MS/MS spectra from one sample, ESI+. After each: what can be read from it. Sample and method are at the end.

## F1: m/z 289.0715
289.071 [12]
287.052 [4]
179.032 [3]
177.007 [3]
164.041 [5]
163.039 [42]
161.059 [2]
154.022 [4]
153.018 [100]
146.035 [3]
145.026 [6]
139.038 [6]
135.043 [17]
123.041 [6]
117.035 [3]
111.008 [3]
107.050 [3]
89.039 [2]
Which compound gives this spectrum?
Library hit: Eriodictyol; C15H12O6; [M+H]+; c1(C2CC(=O)c3c(O)cc(O)cc3O2)ccc(O)c(O)c1. The spectrum does not separate it from O=C1c2cc(O)cc(O)c2OCC1c1ccc(O)c(O)c1. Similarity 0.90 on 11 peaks. RT 4.1 min.
Peak assignments: 89.039: C7H5+; 107.050: C7H7O+; 111.008: C5H3O3+; 135.043: C8H7O2+; 153.018: C7H5O4+; 163.039: C9H7O3+; 289.071: precursor

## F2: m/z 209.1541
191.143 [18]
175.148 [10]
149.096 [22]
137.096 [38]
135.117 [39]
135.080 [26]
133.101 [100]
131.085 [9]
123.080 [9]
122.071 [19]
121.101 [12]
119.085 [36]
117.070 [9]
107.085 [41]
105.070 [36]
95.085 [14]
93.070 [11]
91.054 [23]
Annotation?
The ion is C13H21O2+. Confidence 1.00. RT 4.0 min.
Peak assignments: 91.054: C7H7+; 93.070: C7H9+; 95.085: C7H11+; 105.070: C8H9+; 107.085: C8H11+; 119.085: C9H11+; 121.101: C9H13+; 123.080: C8H11O+; 131.085: C10H11+; 133.101: C10H13+; 135.080: C9H11O+; 135.117: C10H15+; 137.096: C9H13O+; 149.096: C10H13O+; 191.143: C13H19O+

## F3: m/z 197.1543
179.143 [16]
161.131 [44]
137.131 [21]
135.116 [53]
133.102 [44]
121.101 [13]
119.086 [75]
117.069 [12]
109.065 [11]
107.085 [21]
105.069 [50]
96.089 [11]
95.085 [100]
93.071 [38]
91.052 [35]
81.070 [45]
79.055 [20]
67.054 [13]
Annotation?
The ion is C12H21O2+. Confidence 1.00. RT 4.2 min.
Peak assignments: 67.054: C5H7+; 79.055: C6H7+; 81.070: C6H9+; 93.071: C7H9+; 95.085: C7H11+; 105.069: C8H9+; 107.085: C8H11+; 109.065: C7H9O+; 117.069: C9H9+; 119.086: C9H11+; 121.101: C9H13+; 133.102: C10H13+; 179.143: C12H19O+

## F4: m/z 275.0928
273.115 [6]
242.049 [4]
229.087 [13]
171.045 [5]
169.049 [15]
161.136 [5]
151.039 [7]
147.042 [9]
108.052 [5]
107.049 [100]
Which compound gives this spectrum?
phloretin, O=C(CCc1ccc(O)cc1)c1c(O)cc(O)cc1O; C15H14O5, [M+H]+. No standard was run. Confidence 0.90. RT 4.2 min.
Chance of each structure for C15H14O5 [M+H]+: phloretin, O=C(CCc1ccc(O)cc1)c1c(O)cc(O)cc1O, p=0.90; not listed, p=0.10
Peak assignments: 107.049: C7H7O+ hydroxybenzyl; 151.039: C8H7O3+; 169.049: C8H9O4+; 171.045: C11H7O2+; 229.087: C14H13O3+

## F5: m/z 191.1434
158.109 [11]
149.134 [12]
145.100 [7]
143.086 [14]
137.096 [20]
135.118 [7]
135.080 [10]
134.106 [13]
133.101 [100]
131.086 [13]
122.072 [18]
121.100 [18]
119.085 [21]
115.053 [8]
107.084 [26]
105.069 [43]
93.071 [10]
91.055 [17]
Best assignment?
The ion is C13H19O+. Confidence 1.00. RT 4.1 min.
Peak assignments: 91.055: C7H7+; 93.071: C7H9+; 105.069: C8H9+; 119.085: C9H11+; 121.100: C9H13+; 122.072: C8H10O+•; 131.086: C10H11+; 133.101: C10H13+; 135.080: C9H11O+; 135.118: C10H15+; 137.096: C9H13O+; 143.086: C11H11+; 158.109: C12H14+•

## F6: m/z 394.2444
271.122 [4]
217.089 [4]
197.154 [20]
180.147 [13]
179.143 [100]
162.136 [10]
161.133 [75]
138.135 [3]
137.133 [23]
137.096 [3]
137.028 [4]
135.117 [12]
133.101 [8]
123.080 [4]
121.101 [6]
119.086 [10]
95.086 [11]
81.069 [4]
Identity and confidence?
Ion C18H36NO8+, likely [M+NH4]+ of C18H32O8; structure open. Confidence 0.99. RT 4.2 min.
Peak assignments: 81.069: C6H9+; 95.086: C7H11+; 119.086: C9H11+; 121.101: C9H13+; 123.080: C8H11O+; 133.101: C10H13+; 135.117: C10H15+; 137.133: C10H17+; 161.133: C12H17+; 179.143: C12H19O+; 197.154: C12H21O2+

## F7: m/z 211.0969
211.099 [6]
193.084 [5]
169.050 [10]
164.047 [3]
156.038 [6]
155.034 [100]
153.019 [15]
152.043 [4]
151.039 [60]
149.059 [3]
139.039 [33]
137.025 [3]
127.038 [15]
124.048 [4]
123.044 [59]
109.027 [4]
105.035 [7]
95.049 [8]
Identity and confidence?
Ion C11H15O4+, likely [M+H]+ of C11H14O4; structure open. Likely class: Organooxygen compounds. Confidence 0.99. RT 4.2 min.
Chance of each structure for C11H14O4 [M+H]+: phlorisovalerophenone, CC(C)CC(=O)c1c(O)cc(O)cc1O, p=0.33; not listed, p=0.67
Peak assignments: 95.049: C6H7O+; 123.044: C7H7O2+; 127.038: C6H7O3+; 139.039: C7H7O3+; 151.039: C8H7O3+; 153.019: C7H5O4+; 155.034: C7H7O4+; 169.050: C8H9O4+; 211.099: precursor

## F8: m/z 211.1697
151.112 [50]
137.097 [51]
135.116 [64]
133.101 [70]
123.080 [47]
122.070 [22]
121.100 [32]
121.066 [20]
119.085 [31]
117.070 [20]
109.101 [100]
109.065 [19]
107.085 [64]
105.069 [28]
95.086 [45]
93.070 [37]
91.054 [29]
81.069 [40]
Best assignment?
The ion is C13H23O2+. Confidence 1.00. RT 4.1 min.
Peak assignments: 81.069: C6H9+; 91.054: C7H7+; 93.070: C7H9+; 95.086: C7H11+; 107.085: C8H11+; 109.065: C7H9O+; 109.101: C8H13+; 121.100: C9H13+; 123.080: C8H11O+; 133.101: C10H13+; 135.116: C10H15+; 137.097: C9H13O+; 151.112: C10H15O+

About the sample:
Source given for the study: food metagenome
Mass spectrometer: maXis
Extract: ethanol-water (19:1)
Food category: food_source_plant
Setting: solid material, frozen
Material: Peach_raw
Method: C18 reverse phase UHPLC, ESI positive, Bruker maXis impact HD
Dataset: GFOP - Food - Beverage - Data set 1
Tags: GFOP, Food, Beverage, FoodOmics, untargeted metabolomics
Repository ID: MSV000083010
